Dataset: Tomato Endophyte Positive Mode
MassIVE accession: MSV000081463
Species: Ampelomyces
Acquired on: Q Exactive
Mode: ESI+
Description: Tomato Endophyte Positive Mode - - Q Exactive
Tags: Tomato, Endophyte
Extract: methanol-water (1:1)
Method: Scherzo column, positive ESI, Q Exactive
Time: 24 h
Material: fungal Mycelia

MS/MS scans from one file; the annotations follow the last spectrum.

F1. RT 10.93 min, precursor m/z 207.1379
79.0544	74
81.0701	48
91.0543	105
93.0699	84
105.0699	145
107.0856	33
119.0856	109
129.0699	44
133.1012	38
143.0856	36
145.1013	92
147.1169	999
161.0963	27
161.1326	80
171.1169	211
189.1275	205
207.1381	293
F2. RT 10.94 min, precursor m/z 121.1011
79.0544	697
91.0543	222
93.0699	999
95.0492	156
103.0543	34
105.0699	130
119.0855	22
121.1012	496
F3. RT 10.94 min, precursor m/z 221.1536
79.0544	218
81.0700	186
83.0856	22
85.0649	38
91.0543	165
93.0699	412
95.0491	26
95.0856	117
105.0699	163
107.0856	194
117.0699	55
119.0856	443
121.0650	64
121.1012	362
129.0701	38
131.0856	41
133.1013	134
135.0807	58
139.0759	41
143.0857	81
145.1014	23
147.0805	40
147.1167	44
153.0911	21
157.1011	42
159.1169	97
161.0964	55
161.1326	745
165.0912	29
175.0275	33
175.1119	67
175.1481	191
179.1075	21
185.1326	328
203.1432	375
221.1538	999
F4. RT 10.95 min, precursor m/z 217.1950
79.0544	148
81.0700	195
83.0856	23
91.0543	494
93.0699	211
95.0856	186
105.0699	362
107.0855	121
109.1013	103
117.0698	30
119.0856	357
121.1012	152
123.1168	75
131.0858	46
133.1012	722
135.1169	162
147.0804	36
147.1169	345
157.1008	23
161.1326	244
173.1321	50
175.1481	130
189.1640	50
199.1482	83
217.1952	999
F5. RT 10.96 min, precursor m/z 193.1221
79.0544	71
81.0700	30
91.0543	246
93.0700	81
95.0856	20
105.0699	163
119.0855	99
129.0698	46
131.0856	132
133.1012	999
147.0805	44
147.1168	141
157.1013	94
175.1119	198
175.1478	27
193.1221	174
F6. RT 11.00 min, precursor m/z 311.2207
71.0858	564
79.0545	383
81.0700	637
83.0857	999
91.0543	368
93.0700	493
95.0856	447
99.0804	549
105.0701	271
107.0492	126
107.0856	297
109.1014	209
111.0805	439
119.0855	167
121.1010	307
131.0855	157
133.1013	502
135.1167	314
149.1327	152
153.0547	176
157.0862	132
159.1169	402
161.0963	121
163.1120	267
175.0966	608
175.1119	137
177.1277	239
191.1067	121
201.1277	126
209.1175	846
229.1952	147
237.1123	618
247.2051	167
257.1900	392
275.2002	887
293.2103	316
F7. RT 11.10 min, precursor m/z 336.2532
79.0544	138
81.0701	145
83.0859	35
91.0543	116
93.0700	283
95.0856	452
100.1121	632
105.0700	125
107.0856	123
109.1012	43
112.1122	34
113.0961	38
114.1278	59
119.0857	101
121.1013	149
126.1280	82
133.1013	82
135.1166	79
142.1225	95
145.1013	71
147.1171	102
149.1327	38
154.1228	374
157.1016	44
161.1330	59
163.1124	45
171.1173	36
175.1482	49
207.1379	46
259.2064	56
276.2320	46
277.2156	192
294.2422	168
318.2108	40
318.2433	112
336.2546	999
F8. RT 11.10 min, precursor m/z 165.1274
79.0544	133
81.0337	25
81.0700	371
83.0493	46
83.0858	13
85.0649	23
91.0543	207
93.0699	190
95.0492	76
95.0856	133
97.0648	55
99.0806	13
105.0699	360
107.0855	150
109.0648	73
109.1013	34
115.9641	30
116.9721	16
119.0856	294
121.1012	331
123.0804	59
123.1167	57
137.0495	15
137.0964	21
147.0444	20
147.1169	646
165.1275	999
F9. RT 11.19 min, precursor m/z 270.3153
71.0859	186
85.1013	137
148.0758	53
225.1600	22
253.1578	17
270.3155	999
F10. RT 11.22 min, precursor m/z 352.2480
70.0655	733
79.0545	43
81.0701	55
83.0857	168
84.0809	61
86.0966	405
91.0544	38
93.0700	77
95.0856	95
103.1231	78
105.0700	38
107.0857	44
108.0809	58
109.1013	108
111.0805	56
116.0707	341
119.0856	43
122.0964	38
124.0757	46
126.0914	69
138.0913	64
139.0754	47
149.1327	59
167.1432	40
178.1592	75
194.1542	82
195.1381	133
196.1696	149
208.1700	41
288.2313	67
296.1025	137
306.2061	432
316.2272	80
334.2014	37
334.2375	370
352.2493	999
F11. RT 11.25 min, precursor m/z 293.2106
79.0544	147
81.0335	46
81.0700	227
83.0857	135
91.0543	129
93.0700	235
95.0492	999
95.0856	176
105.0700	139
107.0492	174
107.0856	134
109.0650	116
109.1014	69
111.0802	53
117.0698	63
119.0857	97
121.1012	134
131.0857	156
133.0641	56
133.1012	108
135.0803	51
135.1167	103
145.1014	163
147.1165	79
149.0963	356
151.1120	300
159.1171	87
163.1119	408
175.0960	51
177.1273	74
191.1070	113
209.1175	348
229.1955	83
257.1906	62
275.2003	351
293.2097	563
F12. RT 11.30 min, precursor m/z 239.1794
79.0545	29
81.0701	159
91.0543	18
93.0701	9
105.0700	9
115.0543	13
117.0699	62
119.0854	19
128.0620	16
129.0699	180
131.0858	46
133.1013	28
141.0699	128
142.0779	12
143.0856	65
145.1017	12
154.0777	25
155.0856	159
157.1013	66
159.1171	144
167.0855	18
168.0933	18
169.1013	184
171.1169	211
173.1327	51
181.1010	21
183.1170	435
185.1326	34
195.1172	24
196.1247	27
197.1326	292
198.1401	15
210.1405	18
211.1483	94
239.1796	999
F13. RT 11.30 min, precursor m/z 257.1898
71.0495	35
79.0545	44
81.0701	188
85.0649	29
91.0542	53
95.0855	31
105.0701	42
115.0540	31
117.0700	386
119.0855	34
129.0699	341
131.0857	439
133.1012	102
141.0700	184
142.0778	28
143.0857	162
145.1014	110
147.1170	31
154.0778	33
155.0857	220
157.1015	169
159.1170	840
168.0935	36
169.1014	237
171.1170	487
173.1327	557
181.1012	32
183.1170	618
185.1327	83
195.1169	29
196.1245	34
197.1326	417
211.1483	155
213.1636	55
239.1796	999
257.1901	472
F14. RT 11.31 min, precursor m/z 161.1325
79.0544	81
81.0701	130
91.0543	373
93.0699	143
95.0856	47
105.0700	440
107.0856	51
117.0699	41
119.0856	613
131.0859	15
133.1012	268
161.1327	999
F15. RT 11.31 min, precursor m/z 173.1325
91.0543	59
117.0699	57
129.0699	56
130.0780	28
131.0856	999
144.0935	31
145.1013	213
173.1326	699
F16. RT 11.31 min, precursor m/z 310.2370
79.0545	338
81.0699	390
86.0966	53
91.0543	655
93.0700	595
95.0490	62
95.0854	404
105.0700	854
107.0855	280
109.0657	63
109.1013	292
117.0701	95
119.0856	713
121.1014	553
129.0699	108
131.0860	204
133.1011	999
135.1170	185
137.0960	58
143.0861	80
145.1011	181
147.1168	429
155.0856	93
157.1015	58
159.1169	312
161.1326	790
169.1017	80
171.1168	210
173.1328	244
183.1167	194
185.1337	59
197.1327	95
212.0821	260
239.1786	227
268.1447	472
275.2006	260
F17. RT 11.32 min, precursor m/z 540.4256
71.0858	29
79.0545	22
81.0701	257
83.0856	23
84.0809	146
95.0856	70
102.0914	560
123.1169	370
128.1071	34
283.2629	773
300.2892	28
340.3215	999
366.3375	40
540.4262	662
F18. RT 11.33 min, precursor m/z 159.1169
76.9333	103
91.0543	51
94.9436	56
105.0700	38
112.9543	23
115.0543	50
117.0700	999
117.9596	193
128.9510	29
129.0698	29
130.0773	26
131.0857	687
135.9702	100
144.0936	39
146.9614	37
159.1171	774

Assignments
F1 (207.1379): The ion is C13H19O2+. (p = 1.00).
Annotated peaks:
  79.0544: C6H7+
  81.0701: C6H9+
  91.0543: C7H7+
  93.0699: C7H9+
  105.0699: C8H9+
  119.0856: C9H11+
  129.0699: C10H9+
  145.1013: C11H13+
  147.1169: C11H15+
  161.1326: C12H17+
  171.1169: C13H15+
  189.1275: C13H17O+
  207.1381: precursor
F2 (121.1011): The ion is C9H13+.
Annotated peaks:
  79.0544: C6H7+
  91.0543: C7H7+
  93.0699: C7H9+
  105.0699: C8H9+
  121.1012: precursor
F3 (221.1536): The ion is C14H21O2+.
Annotated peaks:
  79.0544: C6H7+
  81.0700: C6H9+
  85.0649: C5H9O+
  91.0543: C7H7+
  93.0699: C7H9+
  95.0856: C7H11+
  105.0699: C8H9+
  107.0856: C8H11+
  117.0699: C9H9+
  119.0856: C9H11+
  121.0650: C8H9O+
  121.1012: C9H13+
  131.0856: C10H11+
  133.1013: C10H13+
  135.0807: C9H11O+
  139.0759: C8H11O2+
  143.0857: C11H11+
  147.0805: C10H11O+
  147.1167: C11H15+
  157.1011: C12H13+
  159.1169: C12H15+
  161.0964: C11H13O+
  161.1326: C12H17+
  175.1119: C12H15O+
  175.1481: C13H19+
  185.1326: C14H17+
  203.1432: C14H19O+
  221.1538: precursor
F4 (217.1950): The ion is C16H25+.
Annotated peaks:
  79.0544: C6H7+
  81.0700: C6H9+
  91.0543: C7H7+
  93.0699: C7H9+
  95.0856: C7H11+
  105.0699: C8H9+
  107.0855: C8H11+
  109.1013: C8H13+
  117.0698: C9H9+
  119.0856: C9H11+
  121.1012: C9H13+
  123.1168: C9H15+
  131.0858: C10H11+
  133.1012: C10H13+
  135.1169: C10H15+
  147.1169: C11H15+
  161.1326: C12H17+
  173.1321: C13H17+
  175.1481: C13H19+
  189.1640: C14H21+
  217.1952: precursor
F5 (193.1221): The ion is C12H17O2+. (p = 1.00).
Annotated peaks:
  79.0544: C6H7+
  91.0543: C7H7+
  93.0700: C7H9+
  105.0699: C8H9+
  119.0855: C9H11+
  129.0698: C10H9+
  131.0856: C10H11+
  133.1012: C10H13+
  147.0805: C10H11O+
  147.1168: C11H15+
  157.1013: C12H13+
  175.1119: C12H15O+
  193.1221: precursor
F6 (311.2207): The ion is C18H31O4+. (p = 1.00).
Annotated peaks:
  71.0858: C5H11+
  79.0545: C6H7+
  81.0700: C6H9+
  83.0857: C6H11+
  91.0543: C7H7+
  93.0700: C7H9+
  95.0856: C7H11+
  99.0804: C6H11O+
  105.0701: C8H9+
  107.0492: C7H7O+
  107.0856: C8H11+
  109.1014: C8H13+
  111.0805: C7H11O+
  119.0855: C9H11+
  121.1010: C9H13+
  131.0855: C10H11+
  133.1013: C10H13+
  135.1167: C10H15+
  149.1327: C11H17+
  153.0547: C8H9O3+
  157.0862: C8H13O3+
  159.1169: C12H15+
  161.0963: C11H13O+
  163.1120: C11H15O+
  175.0966: C8H15O4+
  177.1277: C12H17O+
  209.1175: C12H17O3+
  229.1952: C17H25+
  247.2051: C17H27O+
  257.1900: C18H25O+
  275.2002: C18H27O2+
  293.2103: C18H29O3+
F7 (336.2532): The ion is C20H34NO3+. (p = 0.99).
Annotated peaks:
  79.0544: C6H7+
  81.0701: C6H9+
  83.0859: C6H11+
  91.0543: C7H7+
  93.0700: C7H9+
  95.0856: C7H11+
  100.1121: C6H14N+
  105.0700: C8H9+
  107.0856: C8H11+
  109.1012: C8H13+
  112.1122: C7H14N+
  113.0961: C7H13O+
  114.1278: C7H16N+
  119.0857: C9H11+
  121.1013: C9H13+
  126.1280: C8H16N+
  133.1013: C10H13+
  135.1166: C10H15+
  142.1225: C8H16NO+
  145.1013: C11H13+
  147.1171: C11H15+
  149.1327: C11H17+
  154.1228: C9H16NO+
  157.1016: C12H13+
  161.1330: C12H17+
  163.1124: C11H15O+
  171.1173: C13H15+
  175.1482: C13H19+
  207.1379: C13H19O2+
  259.2064: C18H27O+
  276.2320: C18H30NO+
  277.2156: C18H29O2+
  294.2422: C18H32NO2+
  318.2433: C20H32NO2+
  336.2546: precursor
F8 (165.1274): The ion is C11H17O+.
Annotated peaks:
  79.0544: C6H7+
  81.0700: C6H9+
  83.0493: C5H7O+
  91.0543: C7H7+
  93.0699: C7H9+
  95.0492: C6H7O+
  95.0856: C7H11+
  97.0648: C6H9O+
  105.0699: C8H9+
  107.0855: C8H11+
  109.0648: C7H9O+
  109.1013: C8H13+
  119.0856: C9H11+
  121.1012: C9H13+
  123.0804: C8H11O+
  123.1167: C9H15+
  147.1169: C11H15+
  165.1275: precursor
F9 (270.3153): The ion is C18H40N+. Likely class: Organonitrogen compounds. (p = 1.00).
Annotated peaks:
  71.0859: C5H11+
  85.1013: C6H13+
  270.3155: precursor
F10 (352.2480): The ion is C20H34NO4+.
Annotated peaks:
  70.0655: C4H8N+
  79.0545: C6H7+
  81.0701: C6H9+
  83.0857: C6H11+
  84.0809: C5H10N+
  86.0966: C5H12N+
  91.0544: C7H7+
  93.0700: C7H9+
  95.0856: C7H11+
  105.0700: C8H9+
  107.0857: C8H11+
  108.0809: C7H10N+
  109.1013: C8H13+
  111.0805: C7H11O+
  116.0707: C5H10NO2+
  119.0856: C9H11+
  122.0964: C8H12N+
  124.0757: C7H10NO+
  126.0914: C7H12NO+
  138.0913: C8H12NO+
  139.0754: C8H11O2+
  149.1327: C11H17+
  167.1432: C11H19O+
  178.1592: C12H20N+
  194.1542: C12H20NO+
  195.1381: C12H19O2+
  196.1696: C12H22NO+
  208.1700: C13H22NO+
  288.2313: C19H30NO+
  306.2061: C18H28NO3+
  316.2272: C20H30NO2+
  334.2375: C20H32NO3+
  352.2493: precursor
F11 (293.2106): The ion is C18H29O3+.
Annotated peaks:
  79.0544: C6H7+
  81.0335: C5H5O+
  81.0700: C6H9+
  83.0857: C6H11+
  91.0543: C7H7+
  93.0700: C7H9+
  95.0492: C6H7O+
  95.0856: C7H11+
  105.0700: C8H9+
  107.0492: C7H7O+
  107.0856: C8H11+
  109.0650: C7H9O+
  109.1014: C8H13+
  111.0802: C7H11O+
  117.0698: C9H9+
  119.0857: C9H11+
  121.1012: C9H13+
  131.0857: C10H11+
  133.0641: C9H9O+
  133.1012: C10H13+
  135.0803: C9H11O+
  135.1167: C10H15+
  145.1014: C11H13+
  147.1165: C11H15+
  149.0963: C10H13O+
  151.1120: C10H15O+
  159.1171: C12H15+
  163.1119: C11H15O+
  177.1273: C12H17O+
  191.1070: C12H15O2+
  209.1175: C12H17O3+
  229.1955: C17H25+
  257.1906: C18H25O+
  275.2003: C18H27O2+
  293.2097: precursor
F12 (239.1794): The ion is C18H23+.
Annotated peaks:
  79.0545: C6H7+
  81.0701: C6H9+
  91.0543: C7H7+
  117.0699: C9H9+
  119.0854: C9H11+
  129.0699: C10H9+
  131.0858: C10H11+
  133.1013: C10H13+
  141.0699: C11H9+
  143.0856: C11H11+
  155.0856: C12H11+
  157.1013: C12H13+
  159.1171: C12H15+
  167.0855: C13H11+
  169.1013: C13H13+
  171.1169: C13H15+
  173.1327: C13H17+
  181.1010: C14H13+
  183.1170: C14H15+
  185.1326: C14H17+
  195.1172: C15H15+
  197.1326: C15H17+
  211.1483: C16H19+
  239.1796: precursor
F13 (257.1898): The ion is C18H25O+. (p = 1.00).
Annotated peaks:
  79.0545: C6H7+
  81.0701: C6H9+
  91.0542: C7H7+
  105.0701: C8H9+
  117.0700: C9H9+
  129.0699: C10H9+
  131.0857: C10H11+
  133.1012: C10H13+
  141.0700: C11H9+
  143.0857: C11H11+
  145.1014: C11H13+
  155.0857: C12H11+
  157.1015: C12H13+
  159.1170: C12H15+
  169.1014: C13H13+
  171.1170: C13H15+
  173.1327: C13H17+
  183.1170: C14H15+
  185.1327: C14H17+
  197.1326: C15H17+
  211.1483: C16H19+
  213.1636: C16H21+
  239.1796: C18H23+
  257.1901: precursor
F14 (161.1325): The ion is C12H17+. (p = 0.99) Possibly an in-source product of F16.
Annotated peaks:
  79.0544: C6H7+
  81.0701: C6H9+
  91.0543: C7H7+
  93.0699: C7H9+
  95.0856: C7H11+
  105.0700: C8H9+
  107.0856: C8H11+
  117.0699: C9H9+
  119.0856: C9H11+
  133.1012: C10H13+
  161.1327: precursor
F15 (173.1325): The ion is C13H17+. Co-elutes with F13, which gives this ion as a fragment: possibly formed in the source.
Annotated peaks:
  91.0543: C7H7+
  117.0699: C9H9+
  129.0699: C10H9+
  131.0856: C10H11+
  145.1013: C11H13+
  173.1326: precursor
F16 (310.2370): The ion is C18H32NO3+.
Annotated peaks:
  79.0545: C6H7+
  81.0699: C6H9+
  91.0543: C7H7+
  93.0700: C7H9+
  95.0490: C6H7O+
  95.0854: C7H11+
  105.0700: C8H9+
  107.0855: C8H11+
  109.0657: C7H9O+
  109.1013: C8H13+
  117.0701: C9H9+
  119.0856: C9H11+
  121.1014: C9H13+
  129.0699: C10H9+
  131.0860: C10H11+
  133.1011: C10H13+
  135.1170: C10H15+
  137.0960: C9H13O+
  143.0861: C11H11+
  145.1011: C11H13+
  147.1168: C11H15+
  155.0856: C12H11+
  157.1015: C12H13+
  159.1169: C12H15+
  161.1326: C12H17+
  169.1017: C13H13+
  197.1327: C15H17+
  239.1786: C18H23+
  275.2006: C18H27O2+
F17 (540.4256): The ion is C31H58NO6+. Likely class: Fatty Acyls. (p = 0.99).
Annotated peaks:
  81.0701: C6H9+
  84.0809: C5H10N+
  95.0856: C7H11+
  102.0914: C5H12NO+
  123.1169: C9H15+
  283.2629: C18H35O2+
  340.3215: C21H42NO2+
  366.3375: C23H44NO2+
  540.4262: precursor
F18 (159.1169): The ion is C12H15+.
Annotated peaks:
  91.0543: C7H7+
  115.0543: C9H7+
  117.0700: C9H9+
  131.0857: C10H11+
  159.1171: precursor
